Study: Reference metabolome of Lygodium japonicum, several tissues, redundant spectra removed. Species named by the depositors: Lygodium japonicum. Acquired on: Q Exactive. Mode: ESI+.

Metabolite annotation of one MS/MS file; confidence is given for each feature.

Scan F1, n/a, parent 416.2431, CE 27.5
{"MZ": [381.207, 363.196, 355.191, 353.211, 337.179, 315.160, 311.165, 285.149, 271.132, 257.154, 247.133, 241.121, 215.107, 201.091, 199.076, 189.092, 187.075, 161.060, 123.045, 97.065, 79.055, 69.071], "height": [13, 5, 7, 12, 7, 9, 6, 5, 8, 5, 5, 9, 8, 7, 6, 6, 5, 5, 5, 100, 8, 9], "ion": ["C24H29O4+ (loss of H2O + NH3)", "C24H27O3+ (loss of 2 H2O + NH3)", "C22H27O4+ (loss of C2H7NO)", "C23H29O3+ (loss of CH5NO2)", "", "C19H23O4+", "C20H23O3+", "C18H21O3+", "", "C17H21O2+", "C15H19O3+", "", "C14H15O2+", "C13H13O2+", "C13H11O2+", "C12H13O2+", "C12H11O2+", "C10H9O2+", "C7H7O2+", "C6H9O+", "C6H7+", "C5H9+"]}
What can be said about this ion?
Likely formula C24H30O5 ([M+NH4]+, ion C24H34NO5+). Estimated probability 0.97.

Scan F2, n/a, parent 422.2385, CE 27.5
{"MZ": [243.160, 225.148, 207.138, 189.128, 161.133, 151.112, 149.096, 147.117, 147.044, 123.081, 121.101, 119.086, 119.049, 109.102, 105.070, 99.045, 97.029, 95.086, 95.050, 85.029, 81.071, 69.034], "height": [34, 100, 77, 32, 34, 30, 34, 38, 87, 44, 83, 35, 33, 47, 25, 39, 37, 29, 34, 50, 38, 38], "ion": ["C13H23O4+", "C13H21O3+", "C13H19O2+", "C13H17O+", "C12H17+", "C10H15O+", "C10H13O+", "C11H15+", "C9H7O2+", "C8H11O+", "C9H13+", "C9H11+", "C8H7O+", "C8H13+", "C8H9+", "C5H7O2+", "C5H5O2+", "C7H11+", "C6H7O+", "C4H5O2+", "C6H9+", "C4H5O+"]}
What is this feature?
Likely formula C19H32O9 ([M+NH4]+, ion C19H36NO9+). Estimated probability 0.95.

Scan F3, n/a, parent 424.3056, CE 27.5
{"MZ": [424.306, 406.294, 257.197, 256.191, 238.180, 212.165, 169.123, 166.159, 142.086, 116.107, 110.097, 107.086, 99.044, 96.081, 93.071, 86.061, 83.086, 81.071, 79.055, 69.071, 67.055, 55.055], "height": [62, 5, 6, 100, 46, 72, 5, 21, 13, 5, 5, 6, 4, 10, 8, 15, 6, 11, 5, 12, 5, 7], "ion": ["C24H42NO5+ precursor", "", "", "C14H26NO3+", "C14H24NO2+", "C12H22NO2+", "C10H17O2+", "C11H20N+", "C7H12NO2+", "C6H14NO+", "C7H12N+", "C8H11+", "C5H7O2+", "C6H10N+", "C7H9+", "C4H8NO+", "C6H11+", "C6H9+", "C6H7+", "C5H9+", "C5H7+", "C4H7+"]}
What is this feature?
Ion formula probably C24H42NO5+. Estimated probability 0.81.

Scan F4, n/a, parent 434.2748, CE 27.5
{"MZ": [381.227, 241.125, 219.174, 203.180, 201.164, 173.133, 161.133, 159.117, 145.101, 145.050, 133.101, 131.086, 119.086, 107.086, 105.070, 97.029, 95.086, 93.070, 85.029, 81.071, 79.055, 69.034], "height": [34, 8, 100, 14, 63, 12, 59, 63, 44, 8, 10, 18, 18, 13, 39, 12, 8, 10, 30, 23, 9, 19], "ion": ["C21H33O6+ (loss of 2 H2O + NH3)", "", "C15H23O+", "C15H23+", "C15H21+", "C13H17+", "C12H17+", "C12H15+", "C11H13+", "C6H9O4+", "C10H13+", "C10H11+", "C9H11+", "C8H11+", "C8H9+", "C5H5O2+", "C7H11+", "C7H9+", "C4H5O2+", "C6H9+", "C6H7+", "C4H5O+"]}
Which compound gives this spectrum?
Likely formula C21H36O8 ([M+NH4]+, ion C21H40NO8+). Estimated probability 0.96.

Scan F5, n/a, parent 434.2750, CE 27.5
{"MZ": [288.058, 241.086, 215.069, 201.163, 163.039, 161.133, 145.101, 143.107, 135.117, 133.101, 125.096, 121.102, 119.086, 109.102, 107.086, 105.070, 97.065, 95.086, 93.070, 81.071, 79.055, 69.034], "height": [33, 32, 49, 35, 60, 42, 50, 41, 72, 54, 40, 41, 46, 36, 74, 62, 53, 46, 70, 100, 72, 51], "ion": ["", "", "", "C15H21+", "C9H7O3+", "C12H17+", "C11H13+", "C8H15O2+", "C10H15+", "C10H13+", "C8H13O+", "C9H13+", "C9H11+", "C8H13+", "C8H11+", "C8H9+", "C6H9O+", "C7H11+", "C7H9+", "C6H9+", "C6H7+", "C4H5O+"]}
Best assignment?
Likely formula C21H36O8 ([M+NH4]+, ion C21H40NO8+). Estimated probability 0.96.

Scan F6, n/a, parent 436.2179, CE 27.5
{"MZ": [275.125, 275.091, 147.044, 145.049, 137.132, 135.117, 127.039, 119.049, 109.029, 107.086, 105.019, 97.065, 97.029, 93.070, 91.055, 87.008, 85.029, 81.071, 81.034, 79.055, 69.034, 55.055], "height": [23, 19, 100, 20, 17, 40, 44, 34, 20, 51, 37, 17, 47, 57, 37, 28, 62, 74, 40, 25, 44, 24], "ion": ["", "", "C9H7O2+", "C6H9O4+", "C10H17+", "C10H15+", "C6H7O3+", "C8H7O+", "C6H5O2+", "C8H11+", "C3H5O4+", "C6H9O+", "C5H5O2+", "C7H9+", "C7H7+", "C3H3O3+", "C4H5O2+", "C6H9+", "C5H5O+", "C6H7+", "C4H5O+", "C4H7+"]}
Identity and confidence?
Likely formula C19H30O10 ([M+NH4]+, ion C19H34NO10+). Estimated probability 0.98.

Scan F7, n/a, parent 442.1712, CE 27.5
{"MZ": [309.097, 147.044, 127.039, 123.044, 119.050, 116.071, 113.096, 100.076, 99.045, 98.061, 97.029, 91.055, 85.029, 83.050, 82.066, 81.034, 80.050, 70.066, 69.034, 68.050, 57.034, 55.055], "height": [19, 100, 15, 22, 15, 56, 17, 12, 19, 100, 17, 12, 21, 9, 17, 32, 49, 37, 46, 27, 8, 17], "ion": ["C15H17O7+", "C9H7O2+", "C6H7O3+", "C7H7O2+", "C8H7O+", "C5H10NO2+", "C7H13O+", "C5H10NO+", "C5H7O2+", "C5H8NO+", "C5H5O2+", "C7H7+", "C4H5O2+", "C5H7O+", "C5H8N+", "C5H5O+", "C5H6N+", "C4H8N+", "C4H5O+", "C4H6N+", "C3H5O+", "C4H7+"]}
Identity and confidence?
Likely formula C20H27NO10 ([M+H]+, ion C20H28NO10+). Estimated probability 0.94.

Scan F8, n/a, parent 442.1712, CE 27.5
{"MZ": [309.097, 147.044, 127.039, 123.044, 119.050, 116.071, 113.096, 100.076, 99.045, 98.061, 97.029, 91.055, 85.029, 83.050, 82.066, 81.034, 80.050, 70.066, 69.034, 68.050, 57.034, 55.055], "height": [19, 100, 15, 22, 15, 56, 17, 12, 19, 100, 17, 12, 21, 9, 17, 32, 49, 37, 46, 27, 8, 17], "ion": ["C15H17O7+", "C9H7O2+", "C6H7O3+", "C7H7O2+", "C8H7O+", "C5H10NO2+", "C7H13O+", "C5H10NO+", "C5H7O2+", "C5H8NO+", "C5H5O2+", "C7H7+", "C4H5O2+", "C5H7O+", "C5H8N+", "C5H5O+", "C5H6N+", "C4H8N+", "C4H5O+", "C4H6N+", "C3H5O+", "C4H7+"]}
What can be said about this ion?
Likely formula C20H27NO10 ([M+H]+, ion C20H28NO10+). Estimated probability 0.94.

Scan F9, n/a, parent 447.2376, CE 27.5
{"MZ": [447.238, 429.227, 373.201, 355.190, 337.180, 327.194, 289.143, 161.060, 135.081, 119.086, 117.070, 107.086, 105.070, 95.050, 93.070, 91.055, 81.071, 81.034, 79.055, 69.071, 67.055, 55.055], "height": [71, 48, 17, 100, 25, 18, 22, 19, 23, 22, 26, 24, 24, 22, 31, 46, 31, 44, 64, 20, 39, 28], "ion": ["C25H35O7+ precursor", "C25H33O6+ (loss of H2O)", "", "C22H27O4+ (loss of C3H8O3)", "C22H25O3+", "", "C17H21O4+", "C10H9O2+", "C9H11O+", "C9H11+", "C9H9+", "C8H11+", "C8H9+", "C6H7O+", "C7H9+", "C7H7+", "C6H9+", "C5H5O+", "C6H7+", "C5H9+", "C5H7+", "C4H7+"]}
Annotation?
Composition C25H35O7+; not identified further. Estimated probability 1.00.

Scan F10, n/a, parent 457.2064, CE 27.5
{"MZ": [457.201, 260.100, 259.096, 209.153, 192.147, 191.143, 173.133, 161.096, 149.133, 147.117, 135.080, 133.101, 121.101, 121.065, 107.086, 105.070, 97.065, 93.070, 85.029, 79.055, 69.071, 69.034], "height": [19, 13, 6, 7, 5, 100, 8, 5, 7, 29, 8, 8, 7, 15, 11, 5, 11, 14, 5, 5, 15, 8], "ion": ["", "", "", "C13H21O2+", "", "C13H19O+", "C13H17+", "C11H13O+", "C11H17+", "C11H15+", "C9H11O+", "C10H13+", "C9H13+", "C8H9O+", "C8H11+", "C8H9+", "C6H9O+", "C7H9+", "C4H5O2+", "C6H7+", "C5H9+", "C4H5O+"]}
Annotation?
Likely formula C22H32O10 ([M+H]+, ion C22H33O10+). Estimated probability 0.95.

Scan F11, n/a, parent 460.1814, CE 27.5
{"MZ": [460.187, 442.242, 309.097, 236.149, 148.048, 147.044, 133.086, 119.050, 105.071, 97.029, 95.050, 91.055, 89.060, 87.045, 85.029, 83.050, 81.034, 73.029, 69.034, 59.074, 58.066, 57.034], "height": [7, 4, 5, 20, 3, 100, 4, 16, 3, 6, 3, 6, 8, 3, 7, 3, 3, 4, 9, 2, 6, 5], "ion": ["C20H30NO11+ precursor", "", "C15H17O7+", "C10H22NO5+", "", "C9H7O2+", "", "C8H7O+", "", "C5H5O2+", "", "C7H7+", "C4H9O2+", "", "C4H5O2+", "", "", "", "C4H5O+", "", "", "C3H5O+"]}
Identity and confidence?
Likely formula C20H26O11 ([M+NH4]+, ion C20H30NO11+). Estimated probability 0.96.

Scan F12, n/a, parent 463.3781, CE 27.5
{"MZ": [463.380, 445.368, 417.372, 347.331, 319.299, 177.091, 139.075, 127.076, 123.081, 109.102, 109.065, 97.102, 95.086, 93.071, 85.102, 83.086, 81.071, 71.086, 69.071, 67.055, 57.071, 55.055], "height": [24, 35, 14, 14, 10, 15, 100, 38, 10, 15, 12, 11, 32, 10, 12, 21, 29, 27, 28, 15, 32, 18], "ion": ["C29H51O4+ precursor", "C29H49O3+ (loss of H2O)", "C28H49O2+ (loss of CH2O2)", "C24H43O+", "C22H39O+", "C11H13O2+", "C8H11O2+", "C7H11O2+", "C8H11O+", "C8H13+", "C7H9O+", "C7H13+", "C7H11+", "C7H9+", "C6H13+", "C6H11+", "C6H9+", "C5H11+", "C5H9+", "C5H7+", "C4H9+", "C4H7+"]}
Annotation?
Composition C29H51O4+; not identified further. Estimated probability 0.99.

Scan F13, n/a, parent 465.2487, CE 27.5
{"MZ": [465.248, 183.102, 165.091, 163.112, 145.101, 137.096, 119.086, 117.070, 109.102, 107.086, 105.070, 95.086, 95.050, 93.070, 91.055, 85.029, 83.050, 81.071, 81.034, 79.055, 67.055, 55.055], "height": [46, 17, 31, 23, 13, 44, 96, 17, 20, 19, 16, 30, 14, 53, 100, 17, 14, 30, 37, 38, 46, 21], "ion": ["C25H37O8+ precursor", "C10H15O3+", "C10H13O2+", "C11H15O+", "C11H13+", "C9H13O+", "C9H11+", "C9H9+", "C8H13+", "C8H11+", "C8H9+", "C7H11+", "C6H7O+", "C7H9+", "C7H7+", "C4H5O2+", "C5H7O+", "C6H9+", "C5H5O+", "C6H7+", "C5H7+", "C4H7+"]}
Which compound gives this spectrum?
Composition C25H37O8+; not identified further. Estimated probability 1.00.

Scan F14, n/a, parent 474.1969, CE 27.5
{"MZ": [309.097, 267.086, 165.055, 148.048, 147.044, 127.039, 123.044, 119.049, 116.071, 107.050, 99.044, 98.061, 97.029, 95.050, 91.055, 85.029, 83.050, 81.034, 80.050, 69.034, 57.034, 55.055], "height": [30, 7, 5, 3, 100, 5, 16, 12, 2, 3, 7, 3, 6, 3, 5, 3, 3, 7, 3, 14, 3, 2], "ion": ["C15H17O7+", "C13H15O6+", "C9H9O3+", "", "C9H7O2+", "C6H7O3+", "C7H7O2+", "C8H7O+", "", "", "C5H7O2+", "", "C5H5O2+", "", "C7H7+", "", "", "C5H5O+", "", "C4H5O+", "", ""]}
Which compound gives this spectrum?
Likely formula C21H28O11 ([M+NH4]+, ion C21H32NO11+). Estimated probability 0.95.

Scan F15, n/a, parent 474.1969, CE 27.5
{"MZ": [472.382, 453.485, 341.064, 259.095, 177.192, 151.824, 148.046, 147.044, 119.050, 99.044, 97.065, 97.029, 91.055, 69.034], "height": [3, 3, 2, 5, 3, 2, 4, 100, 18, 4, 3, 3, 5, 8], "ion": ["", "", "", "", "", "", "", "C9H7O2+", "C8H7O+", "C5H7O2+", "", "", "C7H7+", "C4H5O+"]}
Identity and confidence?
Likely formula C21H28O11 ([M+NH4]+, ion C21H32NO11+). Estimated probability 0.98.

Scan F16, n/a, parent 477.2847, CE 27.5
{"MZ": [477.284, 163.112, 149.133, 145.101, 135.117, 121.101, 117.070, 107.086, 105.070, 97.065, 95.086, 95.050, 93.070, 91.055, 83.086, 83.050, 81.071, 81.034, 79.055, 69.071, 67.055, 55.055], "height": [63, 34, 29, 22, 22, 29, 22, 44, 26, 18, 31, 18, 89, 49, 23, 26, 100, 18, 71, 27, 81, 35], "ion": ["C27H41O7+ precursor", "C11H15O+", "C11H17+", "C11H13+", "C10H15+", "C9H13+", "C9H9+", "C8H11+", "C8H9+", "C6H9O+", "C7H11+", "C6H7O+", "C7H9+", "C7H7+", "C6H11+", "C5H7O+", "C6H9+", "C5H5O+", "C6H7+", "C5H9+", "C5H7+", "C4H7+"]}
Best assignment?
Composition C27H41O7+; not identified further. Estimated probability 0.97.

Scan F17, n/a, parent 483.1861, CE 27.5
{"MZ": [291.123, 273.112, 259.097, 241.086, 233.081, 216.074, 215.070, 191.034, 185.060, 173.023, 163.039, 161.023, 159.044, 145.029, 135.044, 129.091, 117.034, 97.065, 81.071, 79.055, 69.071, 67.055], "height": [100, 16, 30, 20, 6, 5, 95, 8, 4, 61, 62, 27, 10, 7, 6, 4, 4, 98, 4, 12, 20, 4], "ion": ["C16H19O5+", "C16H17O4+", "C15H15O4+", "C15H13O3+", "C13H13O4+", "", "C13H11O3+", "C10H7O4+", "C12H9O2+", "", "C9H7O3+", "C9H5O3+", "C10H7O2+", "C9H5O2+", "C8H7O2+", "", "C8H5O+", "C6H9O+", "", "C6H7+", "C5H9+", "C5H7+"]}
Which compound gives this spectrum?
Likely formula C23H30O11 ([M+H]+, ion C23H31O11+). Estimated probability 0.92.

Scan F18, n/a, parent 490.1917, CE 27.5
{"MZ": [458.166, 316.141, 315.135, 299.140, 296.113, 278.102, 163.039, 147.044, 137.060, 127.039, 119.050, 113.060, 97.065, 97.029, 91.055, 87.045, 86.061, 85.029, 81.034, 79.055, 70.066, 69.034], "height": [45, 27, 14, 9, 9, 11, 45, 100, 9, 10, 20, 8, 14, 21, 18, 14, 9, 20, 11, 10, 9, 26], "ion": ["C20H28NO11+ (loss of CH4O)", "", "", "", "C14H18NO6+", "", "C9H7O3+", "C9H7O2+", "C8H9O2+", "C6H7O3+", "C8H7O+", "C6H9O2+", "C6H9O+", "C5H5O2+", "C7H7+", "C4H7O2+", "", "C4H5O2+", "C5H5O+", "C6H7+", "", "C4H5O+"]}
What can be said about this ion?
Composition C21H32NO12+; not identified further. Estimated probability 0.95.

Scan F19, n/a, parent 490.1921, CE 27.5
{"MZ": [207.139, 189.128, 163.039, 161.133, 149.097, 147.117, 147.044, 145.102, 145.029, 135.044, 133.065, 131.086, 119.086, 119.050, 107.086, 107.050, 105.071, 99.045, 97.029, 91.055, 85.029, 69.034], "height": [9, 19, 100, 10, 4, 8, 15, 4, 9, 11, 6, 13, 10, 5, 10, 10, 13, 5, 5, 5, 8, 15], "ion": ["C13H19O2+", "C13H17O+", "C9H7O3+", "C12H17+", "C10H13O+", "C11H15+", "C9H7O2+", "C11H13+", "C9H5O2+", "C8H7O2+", "C9H9O+", "C10H11+", "C9H11+", "C8H7O+", "C8H11+", "C7H7O+", "C8H9+", "C5H7O2+", "C5H5O2+", "C7H7+", "C4H5O2+", "C4H5O+"]}
What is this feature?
Likely formula C21H28O12 ([M+NH4]+, ion C21H32NO12+). Estimated probability 0.98.

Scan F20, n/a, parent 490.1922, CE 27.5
{"MZ": [225.112, 207.101, 189.091, 171.080, 165.091, 161.096, 145.065, 133.101, 127.039, 119.086, 109.029, 107.050, 105.070, 105.034, 97.029, 91.055, 87.008, 85.029, 81.034, 79.055, 69.034, 67.055], "height": [30, 21, 76, 17, 75, 100, 17, 28, 28, 19, 18, 65, 21, 20, 26, 28, 20, 37, 23, 15, 17, 20], "ion": ["C12H17O4+", "", "C12H13O2+", "C12H11O+", "C10H13O2+", "C11H13O+", "C10H9O+", "C10H13+", "C6H7O3+", "C9H11+", "C6H5O2+", "C7H7O+", "C8H9+", "C7H5O+", "C5H5O2+", "C7H7+", "C3H3O3+", "C4H5O2+", "C5H5O+", "C6H7+", "C4H5O+", "C5H7+"]}
Best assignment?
Likely formula C21H28O12 ([M+NH4]+, ion C21H32NO12+). Estimated probability 0.93.

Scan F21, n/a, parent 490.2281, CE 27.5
{"MZ": [207.138, 189.128, 165.091, 161.132, 151.076, 147.117, 145.101, 137.096, 133.101, 120.089, 119.086, 107.086, 105.070, 99.044, 93.070, 91.055, 81.071, 79.055, 71.050, 69.071, 69.046, 55.055], "height": [66, 13, 37, 31, 5, 100, 5, 5, 22, 5, 96, 11, 36, 17, 5, 12, 4, 5, 5, 6, 14, 6], "ion": ["C13H19O2+", "C13H17O+", "C10H13O2+", "C12H17+", "C9H11O2+", "C11H15+", "C11H13+", "C9H13O+", "C10H13+", "", "C9H11+", "C8H11+", "C8H9+", "C5H7O2+", "C7H9+", "C7H7+", "C6H9+", "C6H7+", "C4H7O+", "C5H9+", "", "C4H7+"]}
Best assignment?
Likely formula C22H32O11 ([M+NH4]+, ion C22H36NO11+). Estimated probability 0.94.

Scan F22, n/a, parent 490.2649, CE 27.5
{"MZ": [293.175, 227.128, 209.117, 163.112, 145.101, 135.117, 107.086, 105.071, 95.086, 93.071, 91.055, 85.065, 85.029, 83.086, 83.050, 83.013, 81.071, 81.034, 79.055, 69.096, 67.055, 55.055], "height": [19, 37, 37, 25, 10, 9, 9, 8, 7, 16, 11, 100, 12, 11, 8, 8, 12, 9, 12, 9, 19, 12], "ion": ["C17H25O4+", "C12H19O4+", "C12H17O3+", "C11H15O+", "C11H13+", "C10H15+", "C8H11+", "C8H9+", "C7H11+", "C7H9+", "C7H7+", "C5H9O+", "C4H5O2+", "C6H11+", "C5H7O+", "C4H3O2+", "C6H9+", "C5H5O+", "C6H7+", "", "C5H7+", "C4H7+"]}
Annotation?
Likely formula C23H36O10 ([M+NH4]+, ion C23H40NO10+). Estimated probability 0.95.

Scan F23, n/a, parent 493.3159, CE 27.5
{"MZ": [475.305, 148.047, 147.044, 119.049, 95.086, 93.070, 91.055, 81.071, 79.055, 69.071, 67.055, 65.039, 55.055], "height": [3, 2, 100, 27, 3, 2, 16, 4, 2, 2, 3, 2, 2], "ion": ["", "", "C9H7O2+", "C8H7O+", "", "", "C7H7+", "", "", "", "", "", ""]}
Annotation?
Composition C28H45O7+; not identified further. Likely class: Cinnamic acids and derivatives. Estimated probability 1.00.

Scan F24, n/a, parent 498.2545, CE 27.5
{"MZ": [283.154, 145.050, 135.117, 133.050, 127.039, 115.039, 109.102, 107.086, 97.029, 95.086, 93.070, 91.055, 85.029, 81.071, 81.034, 79.055, 73.029, 71.050, 69.034, 67.055, 57.034, 55.055], "height": [18, 15, 67, 17, 18, 33, 19, 41, 41, 26, 100, 30, 46, 61, 16, 21, 43, 16, 34, 19, 30, 16], "ion": ["", "C6H9O4+", "C10H15+", "C5H9O4+", "C6H7O3+", "C5H7O3+", "C8H13+", "C8H11+", "C5H5O2+", "C7H11+", "C7H9+", "C7H7+", "C4H5O2+", "C6H9+", "C5H5O+", "C6H7+", "C3H5O2+", "C4H7O+", "C4H5O+", "C5H7+", "C3H5O+", "C4H7+"]}
Best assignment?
Likely formula C21H36O12 ([M+NH4]+, ion C21H40NO12+). Estimated probability 0.97.

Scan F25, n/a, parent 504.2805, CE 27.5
{"MZ": [239.200, 203.180, 163.039, 147.117, 133.101, 127.039, 121.101, 119.086, 109.102, 107.086, 105.070, 97.065, 97.029, 95.086, 93.070, 91.054, 85.029, 81.071, 79.055, 69.071, 67.055, 55.055], "height": [23, 100, 24, 43, 25, 23, 21, 45, 32, 36, 43, 43, 27, 49, 37, 25, 25, 52, 26, 22, 28, 24], "ion": ["", "C15H23+", "C9H7O3+", "C11H15+", "C10H13+", "C6H7O3+", "C9H13+", "C9H11+", "C8H13+", "C8H11+", "C8H9+", "C6H9O+", "C5H5O2+", "C7H11+", "C7H9+", "C7H7+", "C4H5O2+", "C6H9+", "C6H7+", "C5H9+", "C5H7+", "C4H7+"]}
Annotation?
Likely formula C24H38O10 ([M+NH4]+, ion C24H42NO10+). Likely class: Prenol lipids. Estimated probability 0.94.
